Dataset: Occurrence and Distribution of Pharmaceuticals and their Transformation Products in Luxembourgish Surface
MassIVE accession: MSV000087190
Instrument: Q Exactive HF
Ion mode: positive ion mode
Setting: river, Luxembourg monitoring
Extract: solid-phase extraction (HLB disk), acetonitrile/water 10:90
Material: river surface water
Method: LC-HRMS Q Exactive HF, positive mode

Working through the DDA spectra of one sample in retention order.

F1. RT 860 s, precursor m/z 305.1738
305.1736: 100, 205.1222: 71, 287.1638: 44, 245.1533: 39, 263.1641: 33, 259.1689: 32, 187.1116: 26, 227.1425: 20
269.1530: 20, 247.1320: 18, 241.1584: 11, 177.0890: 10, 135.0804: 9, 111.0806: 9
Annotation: The ion is C18H25O4+. Confidence 1.00.
Peaks: 111.0806 C7H11O+; 135.0804 C9H11O+; 187.1116 C13H15O+; 205.1222 C13H17O2+; 227.1425 C16H19O+; 241.1584 C17H21O+; 245.1533 C16H21O2+; 247.1320 C15H19O3+; 259.1689 C17H23O2+; 263.1641 C16H23O3+; 269.1530 C18H21O2+; 287.1638 C18H23O3+; 305.1736 precursor

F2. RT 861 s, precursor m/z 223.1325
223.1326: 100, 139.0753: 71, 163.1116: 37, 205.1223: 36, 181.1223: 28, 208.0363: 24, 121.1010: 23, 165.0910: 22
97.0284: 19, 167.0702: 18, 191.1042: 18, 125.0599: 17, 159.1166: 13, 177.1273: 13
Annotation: The ion is C13H19O3+. Confidence 1.00.
Peaks: 97.0284 C5H5O2+; 121.1010 C9H13+; 125.0599 C7H9O2+; 139.0753 C8H11O2+; 159.1166 C12H15+; 163.1116 C11H15O+; 165.0910 C10H13O2+; 167.0702 C9H11O3+; 177.1273 C12H17O+; 181.1223 C11H17O2+; 205.1223 C13H17O2+; 223.1326 precursor

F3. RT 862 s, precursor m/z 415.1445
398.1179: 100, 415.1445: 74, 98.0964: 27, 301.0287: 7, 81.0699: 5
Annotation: C17H20F6N2O3, seen as [M+H]+; assigned to flecainide, O=C(NCC1CCCCN1)c1cc(OCC(F)(F)F)ccc1OCC(F)(F)F. Likely class: Benzene and substituted derivatives. Confidence 0.95.
Structure candidates for C17H20F6N2O3 [M+H]+, most likely first: flecainide, O=C(NCC1CCCCN1)c1cc(OCC(F)(F)F)ccc1OCC(F)(F)F (95%); not listed (5%)
Peaks: 81.0699 C6H9+; 98.0964 C6H12N+ (piece *CC1CCCCN1); 301.0287 C11H7F6O3+ (piece *C(=O)c1cc(OCC(F)(F)F)ccc1OCC(F)(F)F); 398.1179 C17H18F6NO3+; 415.1445 precursor

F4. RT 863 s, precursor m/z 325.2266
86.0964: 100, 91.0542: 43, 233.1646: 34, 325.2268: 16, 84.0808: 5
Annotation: Putatively Denatonium (C21H29N2O, [M]+): CC[N+](CC)(CC(=O)Nc1c(C)cccc1C)Cc1ccccc1. (Carboxylic acids and derivatives).
Peaks: 84.0808 C5H10N+; 86.0964 C5H12N+; 91.0542 C7H7+ benzyl/tropylium; 233.1646 C14H21N2O+; 325.2268 precursor

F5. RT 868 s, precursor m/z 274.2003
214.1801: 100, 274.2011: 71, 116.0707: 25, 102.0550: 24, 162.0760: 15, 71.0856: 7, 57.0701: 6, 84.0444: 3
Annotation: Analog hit: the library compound | CCCCCCCCNC(CC(=O)O)C(=O)O | [M+H]+ | delta +28.0313 | +C2H4. Formula C14H27NO4, [M+H]+. Treat the relationship as a lead only.
Peaks: 57.0701 C4H9+; 71.0856 C5H11+; 84.0444 C4H6NO+; 102.0550 C4H8NO2+; 116.0707 C5H10NO2+; 162.0760 C6H12NO4+; 214.1801 C12H24NO2+; 274.2011 precursor

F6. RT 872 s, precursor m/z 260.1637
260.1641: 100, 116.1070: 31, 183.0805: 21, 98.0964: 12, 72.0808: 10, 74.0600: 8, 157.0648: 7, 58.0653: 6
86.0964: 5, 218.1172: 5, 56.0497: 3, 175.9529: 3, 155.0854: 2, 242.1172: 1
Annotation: C16H22NO2+; most likely C16H21NO2 as [M+H]+. No structure assigned. Likely class: Naphthalenes. Confidence 1.00.
Peaks: 56.0497 C3H6N+; 58.0653 C3H8N+; 72.0808 C4H10N+; 74.0600 C3H8NO+; 86.0964 C5H12N+; 98.0964 C6H12N+; 116.1070 C6H14NO+; 155.0854 C12H11+; 157.0648 C11H9O+; 183.0805 C13H11O+; 218.1172 C13H16NO2+; 260.1641 precursor

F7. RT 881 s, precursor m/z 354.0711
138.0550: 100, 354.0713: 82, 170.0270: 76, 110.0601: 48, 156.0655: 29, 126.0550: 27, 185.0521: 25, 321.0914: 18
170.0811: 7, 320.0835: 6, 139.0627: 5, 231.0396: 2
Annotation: Putatively 4'-O-Demethyl pantoprazole sulfide (C15H13F2N3O3S, [M+H]+): COc1c(CSc2nc3ccc(OC(F)F)cc3[nH]2)[nH]ccc1=O.
Peaks: 110.0601 C6H8NO+; 126.0550 C6H8NO2+ (piece *c1[nH]ccc(=O)c1OC); 138.0550 C7H8NO2+ (piece *Cc1[nH]ccc(=O)c1OC); 170.0270 C7H8NO2S+ (piece *SCc1[nH]ccc(=O)c1OC); 320.0835 C15H12F2N3O3+; 321.0914 C15H13F2N3O3+•; 354.0713 precursor

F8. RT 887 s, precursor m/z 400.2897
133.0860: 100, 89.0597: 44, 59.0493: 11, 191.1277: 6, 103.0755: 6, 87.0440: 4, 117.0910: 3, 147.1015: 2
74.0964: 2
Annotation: C18H42NO8+; most likely C18H38O8 as [M+NH4]+. No structure assigned. Likely class: Organooxygen compounds. Confidence 0.97.
Structure candidates for C18H38O8 [M+NH4]+, most likely first: CC(O)COC(C)COC(C)COC(C)COCCOCCOCCO (in silico) (7%); CC(CO)OCC(C)OCC(C)OCC(C)OCCOCCOCCO (in silico) (6%); not listed (87%)
Peaks: 59.0493 C3H7O+; 89.0597 C4H9O2+; 103.0755 C5H11O2+; 133.0860 C6H13O3+; 191.1277 C9H19O4+

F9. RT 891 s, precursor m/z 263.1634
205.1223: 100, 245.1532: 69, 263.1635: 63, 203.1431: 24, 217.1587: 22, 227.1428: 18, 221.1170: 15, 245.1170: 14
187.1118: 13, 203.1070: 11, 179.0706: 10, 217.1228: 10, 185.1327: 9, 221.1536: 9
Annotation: The ion is C16H23O3+. Confidence 0.99.
Peaks: 179.0706 C10H11O3+; 185.1327 C14H17+; 187.1118 C13H15O+; 203.1070 C13H15O2+; 203.1431 C14H19O+; 205.1223 C13H17O2+; 217.1228 C14H17O2+; 217.1587 C15H21O+; 221.1170 C13H17O3+; 221.1536 C14H21O2+; 227.1428 C16H19O+; 245.1532 C16H21O2+; 263.1635 precursor

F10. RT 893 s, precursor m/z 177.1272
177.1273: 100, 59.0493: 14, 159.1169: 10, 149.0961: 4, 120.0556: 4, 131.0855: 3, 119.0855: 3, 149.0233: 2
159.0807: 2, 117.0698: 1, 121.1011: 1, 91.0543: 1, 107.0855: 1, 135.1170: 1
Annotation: The ion is C12H17O+. Confidence 1.00.
Peaks: 59.0493 C3H7O+; 91.0543 C7H7+; 107.0855 C8H11+; 117.0698 C9H9+; 119.0855 C9H11+; 121.1011 C9H13+; 131.0855 C10H11+; 135.1170 C10H15+; 149.0961 C10H13O+; 159.1169 C12H15+; 177.1273 precursor

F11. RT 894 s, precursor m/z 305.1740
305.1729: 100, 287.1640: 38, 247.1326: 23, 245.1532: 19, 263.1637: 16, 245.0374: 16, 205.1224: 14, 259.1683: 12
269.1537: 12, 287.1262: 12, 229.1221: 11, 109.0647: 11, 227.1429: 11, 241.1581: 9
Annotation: The ion is C18H25O4+. Confidence 0.99.
Peaks: 109.0647 C7H9O+; 205.1224 C13H17O2+; 227.1429 C16H19O+; 229.1221 C15H17O2+; 241.1581 C17H21O+; 245.1532 C16H21O2+; 247.1326 C15H19O3+; 259.1683 C17H23O2+; 263.1637 C16H23O3+; 269.1537 C18H21O2+; 287.1640 C18H23O3+; 305.1729 precursor

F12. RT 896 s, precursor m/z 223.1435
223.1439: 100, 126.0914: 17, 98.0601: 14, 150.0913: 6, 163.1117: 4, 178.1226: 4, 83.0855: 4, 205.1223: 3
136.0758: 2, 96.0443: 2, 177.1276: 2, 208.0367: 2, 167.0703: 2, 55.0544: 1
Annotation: The ion is C12H19N2O2+. Confidence 0.98.
Peaks: 55.0544 C4H7+; 83.0855 C6H11+; 96.0443 C5H6NO+; 98.0601 C5H8NO+; 126.0914 C7H12NO+; 136.0758 C8H10NO+; 150.0913 C9H12NO+; 163.1117 C11H15O+; 178.1226 C11H16NO+; 223.1439 precursor

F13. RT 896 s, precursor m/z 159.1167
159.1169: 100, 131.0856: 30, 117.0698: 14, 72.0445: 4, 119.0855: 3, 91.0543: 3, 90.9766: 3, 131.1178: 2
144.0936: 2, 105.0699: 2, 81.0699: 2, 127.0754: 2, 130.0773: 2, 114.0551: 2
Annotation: The ion is C12H15+. Confidence 1.00.
Peaks: 81.0699 C6H9+; 91.0543 C7H7+; 105.0699 C8H9+; 117.0698 C9H9+; 119.0855 C9H11+; 131.0856 C10H11+; 159.1169 precursor

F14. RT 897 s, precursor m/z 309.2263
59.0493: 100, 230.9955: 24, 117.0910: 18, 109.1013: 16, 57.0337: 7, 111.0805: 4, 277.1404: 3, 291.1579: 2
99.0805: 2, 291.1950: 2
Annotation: C15H33O6+; most likely C15H32O6 as [M+H]+. No structure assigned. Likely class: Organooxygen compounds. Confidence 0.94.
Structure candidates for C15H32O6 [M+H]+, most likely first: PPG (5), CC(O)COC(C)COC(C)COC(C)COC(C)CO (28%); CC(O)COCC(C)OC(C)COCC(C)OC(C)CO (8%); CC(O)COC(C)COCC(C)OCC(C)OCC(C)O (4%); OCCCOCCCOCCCOCCCOCCCO (3%); not listed (57%)
Peaks: 57.0337 C3H5O+; 59.0493 C3H7O+; 109.1013 C8H13+; 117.0910 C6H13O2+

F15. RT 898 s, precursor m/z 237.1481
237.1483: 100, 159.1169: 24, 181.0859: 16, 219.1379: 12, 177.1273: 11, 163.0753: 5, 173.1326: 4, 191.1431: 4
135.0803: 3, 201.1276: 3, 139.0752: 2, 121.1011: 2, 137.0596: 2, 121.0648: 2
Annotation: C14H21O3+; most likely C14H20O3 as [M+H]+. No structure assigned. Confidence 0.89.
Peaks: 121.0648 C8H9O+; 121.1011 C9H13+; 135.0803 C9H11O+; 137.0596 C8H9O2+; 139.0752 C8H11O2+; 159.1169 C12H15+; 163.0753 C10H11O2+; 173.1326 C13H17+; 177.1273 C12H17O+; 181.0859 C10H13O3+; 191.1431 C13H19O+; 201.1276 C14H17O+; 219.1379 C14H19O2+; 237.1483 precursor

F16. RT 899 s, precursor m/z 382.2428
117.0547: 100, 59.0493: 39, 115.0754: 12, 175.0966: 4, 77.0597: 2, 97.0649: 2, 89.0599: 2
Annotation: C17H36NO8+; most likely C17H32O8 as [M+NH4]+. No structure assigned. Confidence 0.93.
Peaks: 59.0493 C3H7O+; 115.0754 C6H11O2+; 117.0547 C5H9O3+

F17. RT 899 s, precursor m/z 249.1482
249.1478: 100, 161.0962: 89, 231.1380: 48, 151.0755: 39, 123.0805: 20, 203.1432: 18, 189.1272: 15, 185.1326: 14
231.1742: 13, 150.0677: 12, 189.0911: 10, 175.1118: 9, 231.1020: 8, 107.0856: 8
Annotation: C15H21O3+; most likely C15H20O3 as [M+H]+. No structure assigned. Likely class: Prenol lipids. Confidence 0.92.
Peaks: 107.0856 C8H11+; 123.0805 C8H11O+; 150.0677 C9H10O2+•; 151.0755 C9H11O2+; 161.0962 C11H13O+; 175.1118 C12H15O+; 185.1326 C14H17+; 189.0911 C12H13O2+; 189.1272 C13H17O+; 203.1432 C14H19O+; 231.1380 C15H19O2+; 249.1478 precursor

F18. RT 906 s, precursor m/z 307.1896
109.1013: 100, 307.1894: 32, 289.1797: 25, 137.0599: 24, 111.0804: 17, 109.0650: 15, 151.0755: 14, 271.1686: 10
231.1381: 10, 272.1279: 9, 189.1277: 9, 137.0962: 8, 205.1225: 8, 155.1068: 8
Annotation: The ion is C18H27O4+. Confidence 1.00.
Peaks: 109.0650 C7H9O+; 109.1013 C8H13+; 111.0804 C7H11O+; 137.0599 C8H9O2+; 137.0962 C9H13O+; 151.0755 C9H11O2+; 155.1068 C9H15O2+; 189.1277 C13H17O+; 205.1225 C13H17O2+; 231.1381 C15H19O2+; 271.1686 C18H23O2+; 289.1797 C18H25O3+; 307.1894 precursor

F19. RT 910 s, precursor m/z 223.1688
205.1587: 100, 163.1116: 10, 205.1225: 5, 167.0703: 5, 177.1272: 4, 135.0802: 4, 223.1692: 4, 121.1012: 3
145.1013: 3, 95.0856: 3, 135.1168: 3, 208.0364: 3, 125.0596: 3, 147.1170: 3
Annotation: The ion is C14H23O2+. Confidence 1.00.
Peaks: 163.1116 C11H15O+; 177.1272 C12H17O+; 205.1587 C14H21O+; 223.1692 precursor

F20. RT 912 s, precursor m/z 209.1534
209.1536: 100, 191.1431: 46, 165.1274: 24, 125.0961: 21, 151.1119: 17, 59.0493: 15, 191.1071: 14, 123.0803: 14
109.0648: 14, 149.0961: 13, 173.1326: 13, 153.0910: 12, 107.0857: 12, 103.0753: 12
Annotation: C13H21O2+; most likely C13H20O2 as [M+H]+. No structure assigned. Confidence 0.92.
Structure candidates for C13H20O2 [M+H]+, most likely first: CC1=CC(=O)CC(C)(C)C1=CCC(C)O (6%); CC1CC=C2C(C)(C)CC(=O)CC2(C)O1 (4%); not listed (90%)
Peaks: 59.0493 C3H7O+; 103.0753 C5H11O2+; 107.0857 C8H11+; 109.0648 C7H9O+; 123.0803 C8H11O+; 125.0961 C8H13O+; 149.0961 C10H13O+; 151.1119 C10H15O+; 153.0910 C9H13O2+; 165.1274 C11H17O+; 173.1326 C13H17+; 191.1431 C13H19O+; 209.1536 precursor
